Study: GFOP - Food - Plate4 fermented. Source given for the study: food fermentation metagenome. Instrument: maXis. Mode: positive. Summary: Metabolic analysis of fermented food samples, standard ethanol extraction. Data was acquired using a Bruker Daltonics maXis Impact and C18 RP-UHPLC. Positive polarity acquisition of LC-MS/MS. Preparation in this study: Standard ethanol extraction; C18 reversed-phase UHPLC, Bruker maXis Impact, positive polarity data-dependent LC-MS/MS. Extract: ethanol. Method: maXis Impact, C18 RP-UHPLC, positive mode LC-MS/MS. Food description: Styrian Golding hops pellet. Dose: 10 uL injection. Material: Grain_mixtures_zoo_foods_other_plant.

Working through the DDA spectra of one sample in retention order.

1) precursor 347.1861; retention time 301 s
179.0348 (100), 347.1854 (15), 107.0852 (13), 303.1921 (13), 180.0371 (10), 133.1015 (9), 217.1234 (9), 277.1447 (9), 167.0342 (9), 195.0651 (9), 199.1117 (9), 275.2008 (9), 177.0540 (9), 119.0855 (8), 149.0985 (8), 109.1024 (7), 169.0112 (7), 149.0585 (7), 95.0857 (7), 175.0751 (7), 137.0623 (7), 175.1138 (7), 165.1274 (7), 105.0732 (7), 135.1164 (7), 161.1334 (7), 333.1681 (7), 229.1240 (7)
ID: The ion is C20H27O5+. Estimated probability 0.99.
Peak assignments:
m/z 95.0857 C7H11+
m/z 107.0852 C8H11+
m/z 109.1024 C8H13+
m/z 119.0855 C9H11+
m/z 133.1015 C10H13+
m/z 161.1334 C12H17+ loss of C8H10O5
m/z 165.1274 C11H17O+ loss of C9H10O4
m/z 167.0342 C8H7O4+ loss of C12H20O
m/z 179.0348 C9H7O4+ loss of C11H20O
m/z 195.0651 C10H11O4+ loss of C10H16O
m/z 199.1117 C14H15O+ loss of C6H12O4
m/z 217.1234 C14H17O2+ loss of C6H10O3
m/z 229.1240 C15H17O2+ loss of C5H10O3
m/z 275.2008 C18H27O2+ loss of C2O3
m/z 277.1447 C16H21O4+ loss of C4H6O
m/z 347.1854 C20H27O5+ precursor

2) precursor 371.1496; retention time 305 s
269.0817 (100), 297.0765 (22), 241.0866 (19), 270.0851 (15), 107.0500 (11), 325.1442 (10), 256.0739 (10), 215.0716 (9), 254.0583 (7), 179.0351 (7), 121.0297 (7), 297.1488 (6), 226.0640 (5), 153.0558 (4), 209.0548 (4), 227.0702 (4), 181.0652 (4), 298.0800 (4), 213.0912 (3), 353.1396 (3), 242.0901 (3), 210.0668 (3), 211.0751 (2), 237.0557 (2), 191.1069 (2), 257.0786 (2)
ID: Ion formula probably C21H23O6+. Estimated probability 0.51.
Peak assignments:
m/z 107.0500 C7H7O+
m/z 121.0297 C7H5O2+
m/z 153.0558 C8H9O3+
m/z 179.0351 C9H7O4+ loss of C12H16O2
m/z 215.0716 C13H11O3+ loss of C8H12O3
m/z 241.0866 C15H13O3+ loss of C6H10O3
m/z 269.0817 C16H13O4+ loss of C5H10O2
m/z 297.0765 C17H13O5+ loss of C4H10O
m/z 297.1488 C19H21O3+ loss of C2H2O3
m/z 325.1442 C20H21O4+ loss of CH2O2

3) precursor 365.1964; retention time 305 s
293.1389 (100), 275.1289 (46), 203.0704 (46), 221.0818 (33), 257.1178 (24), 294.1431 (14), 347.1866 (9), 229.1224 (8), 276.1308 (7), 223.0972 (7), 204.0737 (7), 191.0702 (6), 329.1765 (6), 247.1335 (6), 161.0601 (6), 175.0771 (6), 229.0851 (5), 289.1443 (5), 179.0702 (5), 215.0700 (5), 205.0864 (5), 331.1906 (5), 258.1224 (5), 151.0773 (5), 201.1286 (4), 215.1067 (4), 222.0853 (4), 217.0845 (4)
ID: C20H29O6+; most likely C20H28O6 as [M+H]+. No structure assigned. Estimated probability 0.93.
Peak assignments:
m/z 161.0601 C10H9O2+
m/z 175.0771 C11H11O2+ loss of C9H18O4
m/z 179.0702 C10H11O3+ loss of C10H18O3
m/z 191.0702 C11H11O3+ loss of C9H18O3
m/z 201.1286 C14H17O+ loss of C6H12O5
m/z 203.0704 C12H11O3+ loss of C8H18O3
m/z 205.0864 C12H13O3+ loss of C8H16O3
m/z 215.1067 C14H15O2+ loss of C6H14O4
m/z 221.0818 C12H13O4+ loss of C8H16O2
m/z 223.0972 C12H15O4+ loss of C8H14O2
m/z 229.1224 C15H17O2+ loss of C5H12O4
m/z 247.1335 C15H19O3+ loss of C5H10O3
m/z 275.1289 C16H19O4+ loss of C4H10O2
m/z 289.1443 C17H21O4+ loss of C3H8O2
m/z 293.1389 C16H21O5+ loss of C4H8O
m/z 329.1765 C20H25O4+ loss of 2 H2O
m/z 347.1866 C20H27O5+ loss of H2O

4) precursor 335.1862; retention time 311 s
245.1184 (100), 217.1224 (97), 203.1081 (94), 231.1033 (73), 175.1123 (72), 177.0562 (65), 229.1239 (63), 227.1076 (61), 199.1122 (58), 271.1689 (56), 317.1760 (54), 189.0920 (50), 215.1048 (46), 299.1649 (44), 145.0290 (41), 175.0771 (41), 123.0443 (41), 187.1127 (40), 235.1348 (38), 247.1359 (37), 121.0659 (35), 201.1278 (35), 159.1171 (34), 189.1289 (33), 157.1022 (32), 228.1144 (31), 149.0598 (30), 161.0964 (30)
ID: The ion is C19H27O5+. Estimated probability 0.99.
Peak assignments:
m/z 121.0659 C8H9O+
m/z 123.0443 C7H7O2+
m/z 145.0290 C9H5O2+ loss of C10H22O3
m/z 149.0598 C9H9O2+ loss of C10H18O3
m/z 157.1022 C12H13+ loss of C7H14O5
m/z 159.1171 C12H15+ loss of C7H12O5
m/z 161.0964 C11H13O+ loss of C8H14O4
m/z 175.0771 C11H11O2+ loss of C8H16O3
m/z 175.1123 C12H15O+ loss of C7H12O4
m/z 177.0562 C10H9O3+ loss of C9H18O2
m/z 187.1127 C13H15O+ loss of C6H12O4
m/z 189.0920 C12H13O2+ loss of C7H14O3
m/z 189.1289 C13H17O+ loss of C6H10O4
m/z 199.1122 C14H15O+ loss of C5H12O4
m/z 201.1278 C14H17O+ loss of C5H10O4
m/z 203.1081 C13H15O2+ loss of C6H12O3
m/z 217.1224 C14H17O2+ loss of C5H10O3
m/z 228.1144 C15H16O2+•
m/z 229.1239 C15H17O2+ loss of C4H10O3
m/z 231.1033 C14H15O3+ loss of C5H12O2
m/z 235.1348 C14H19O3+ loss of C5H8O2
m/z 245.1184 C15H17O3+ loss of C4H10O2
m/z 299.1649 C19H23O3+ loss of 2 H2O
m/z 317.1760 C19H25O4+ loss of H2O

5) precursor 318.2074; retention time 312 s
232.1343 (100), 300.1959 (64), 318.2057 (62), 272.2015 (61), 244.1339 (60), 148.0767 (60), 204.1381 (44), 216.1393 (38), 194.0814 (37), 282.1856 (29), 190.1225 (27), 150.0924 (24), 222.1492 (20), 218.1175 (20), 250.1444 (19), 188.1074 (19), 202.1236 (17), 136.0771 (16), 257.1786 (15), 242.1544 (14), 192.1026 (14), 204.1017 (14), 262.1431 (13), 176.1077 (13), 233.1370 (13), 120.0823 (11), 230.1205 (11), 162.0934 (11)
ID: No confident match or formula.

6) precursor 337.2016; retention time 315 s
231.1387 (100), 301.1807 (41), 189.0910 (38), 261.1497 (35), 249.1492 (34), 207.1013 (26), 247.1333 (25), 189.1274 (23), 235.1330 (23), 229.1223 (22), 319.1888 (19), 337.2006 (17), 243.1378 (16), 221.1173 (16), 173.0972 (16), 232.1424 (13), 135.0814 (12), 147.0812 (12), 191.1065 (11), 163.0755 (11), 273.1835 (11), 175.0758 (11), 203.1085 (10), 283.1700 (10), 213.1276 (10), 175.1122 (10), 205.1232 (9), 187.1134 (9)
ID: The ion is C19H29O5+. Estimated probability 0.95.
Peak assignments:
m/z 135.0814 C9H11O+
m/z 147.0812 C10H11O+ loss of C9H18O4
m/z 163.0755 C10H11O2+ loss of C9H18O3
m/z 173.0972 C12H13O+ loss of C7H16O4
m/z 175.0758 C11H11O2+ loss of C8H18O3
m/z 175.1122 C12H15O+ loss of C7H14O4
m/z 187.1134 C13H15O+ loss of C6H14O4
m/z 189.0910 C12H13O2+ loss of C7H16O3
m/z 189.1274 C13H17O+ loss of C6H12O4
m/z 203.1085 C13H15O2+ loss of C6H14O3
m/z 205.1232 C13H17O2+ loss of C6H12O3
m/z 221.1173 C13H17O3+ loss of C6H12O2
m/z 231.1387 C15H19O2+ loss of C4H10O3
m/z 235.1330 C14H19O3+ loss of C5H10O2
m/z 247.1333 C15H19O3+ loss of C4H10O2
m/z 249.1492 C15H21O3+ loss of C4H8O2
m/z 261.1497 C16H21O3+ loss of C3H8O2
m/z 283.1700 C19H23O2+ loss of 3 H2O
m/z 301.1807 C19H25O3+ loss of 2 H2O
m/z 337.2006 C19H29O5+ precursor

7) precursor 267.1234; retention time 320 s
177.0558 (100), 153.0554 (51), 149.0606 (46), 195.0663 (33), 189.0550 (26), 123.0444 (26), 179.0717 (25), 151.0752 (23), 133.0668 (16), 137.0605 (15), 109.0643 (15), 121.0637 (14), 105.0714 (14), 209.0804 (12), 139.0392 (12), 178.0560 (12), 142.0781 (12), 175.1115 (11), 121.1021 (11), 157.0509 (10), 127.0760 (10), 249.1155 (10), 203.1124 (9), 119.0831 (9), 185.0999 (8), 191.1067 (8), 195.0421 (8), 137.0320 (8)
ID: The ion is C14H19O5+. Estimated probability 1.00.
Peak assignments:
m/z 105.0714 C8H9+ loss of C6H10O5
m/z 109.0643 C7H9O+ loss of C7H10O4
m/z 121.1021 C9H13+ loss of C5H6O5
m/z 123.0444 C7H7O2+ loss of C7H12O3
m/z 127.0760 C7H11O2+ loss of C7H8O3
m/z 137.0605 C8H9O2+ loss of C6H10O3
m/z 139.0392 C7H7O3+ loss of C7H12O2
m/z 142.0781 C11H10+•
m/z 149.0606 C9H9O2+ loss of C5H10O3
m/z 151.0752 C9H11O2+ loss of C5H8O3
m/z 153.0554 C8H9O3+ loss of C6H10O2
m/z 157.0509 C7H9O4+ loss of C7H10O
m/z 177.0558 C10H9O3+ loss of C4H10O2
m/z 179.0717 C10H11O3+ loss of C4H8O2
m/z 189.0550 C11H9O3+ loss of C3H10O2
m/z 191.1067 C12H15O2+ loss of C2H4O3
m/z 195.0663 C10H11O4+ loss of C4H8O

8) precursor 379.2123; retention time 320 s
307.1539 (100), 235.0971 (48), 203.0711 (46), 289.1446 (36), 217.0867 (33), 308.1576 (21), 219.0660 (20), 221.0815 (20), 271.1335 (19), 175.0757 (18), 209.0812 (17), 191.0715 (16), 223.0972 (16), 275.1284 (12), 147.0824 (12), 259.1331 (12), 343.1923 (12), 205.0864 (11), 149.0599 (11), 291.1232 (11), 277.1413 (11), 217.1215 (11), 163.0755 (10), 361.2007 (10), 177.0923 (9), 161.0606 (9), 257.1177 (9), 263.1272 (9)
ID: C21H31O6+; most likely C21H30O6 as [M+H]+. No structure assigned. Estimated probability 0.94.
Peak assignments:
m/z 149.0599 C9H9O2+
m/z 161.0606 C10H9O2+
m/z 163.0755 C10H11O2+
m/z 175.0757 C11H11O2+
m/z 177.0923 C11H13O2+
m/z 191.0715 C11H11O3+ loss of C10H20O3
m/z 203.0711 C12H11O3+ loss of C9H20O3
m/z 205.0864 C12H13O3+ loss of C9H18O3
m/z 209.0812 C11H13O4+ loss of C10H18O2
m/z 217.0867 C13H13O3+ loss of C8H18O3
m/z 219.0660 C12H11O4+ loss of C9H20O2
m/z 221.0815 C12H13O4+ loss of C9H18O2
m/z 223.0972 C12H15O4+ loss of C9H16O2
m/z 235.0971 C13H15O4+ loss of C8H16O2
m/z 259.1331 C16H19O3+ loss of C5H12O3
m/z 275.1284 C16H19O4+ loss of C5H12O2
m/z 289.1446 C17H21O4+ loss of C4H10O2
m/z 291.1232 C16H19O5+ loss of C5H12O
m/z 307.1539 C17H23O5+ loss of C4H8O
m/z 343.1923 C21H27O4+ loss of 2 H2O
